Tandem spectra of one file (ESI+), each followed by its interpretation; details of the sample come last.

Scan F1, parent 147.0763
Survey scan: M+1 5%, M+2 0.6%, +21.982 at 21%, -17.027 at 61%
strong (>30%): 60.045 [C2H6NO+ loss of C3H5NO2] 84.045 [C4H6NO+ loss of CH5NO2]
medium (5-30%): 130.050 [C5H8NO3+ loss of NH3] 106.050 [C3H8NO3+ loss of C2H3N] 56.050 [C3H6N+ loss of C2H5NO3] 64.928 88.040 [C3H6NO2+ loss of C2H5NO] 123.965
weak (<5%): 101.071 147.077 [C5H11N2O3+ (precursor)]
-> The ion is C5H11N2O3+. Estimated probability 1.00. RT = 736 s Energy setting: 53.

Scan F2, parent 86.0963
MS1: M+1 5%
strong (>30%): 86.097 [C5H12N+ (precursor)] 56.050 [C3H6N+ loss of C2H6] 71.073 69.070 [C5H9+ loss of NH3]
medium (5-30%): 58.066 [C3H8N+ loss of C2H4] 57.058
-> The ion is C5H12N+. Estimated probability 1.00. RT = 743 s Energy setting: 53.

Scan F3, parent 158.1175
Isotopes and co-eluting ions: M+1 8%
strong (>30%): 158.118 [C8H16NO2+ (precursor)]
medium (5-30%): 58.066 [C3H8N+] 98.097 [C6H12N+ loss of C2H4O2] 88.118 116.087 70.066 [C4H8N+ loss of C4H8O2] 71.073
-> The ion is C8H16NO2+. Estimated probability 0.93. RT = 750 s Energy setting: 53.
Candidates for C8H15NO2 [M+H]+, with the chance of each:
0.12 methyl (3S)-1-methylpiperidine-3-carboxylate, COC(=O)C1CCCN(C)C1
0.88 something else

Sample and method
Source: Rattus norvegicus
Mass spectrometer: Thermo Q Exactive Orbitrap
Material: serum
Treatment: fluoxetine
Time: 3 weeks treatment
Health: control (group housed)
Dose: 15 mg/kg/day
Run details: group: Control
Data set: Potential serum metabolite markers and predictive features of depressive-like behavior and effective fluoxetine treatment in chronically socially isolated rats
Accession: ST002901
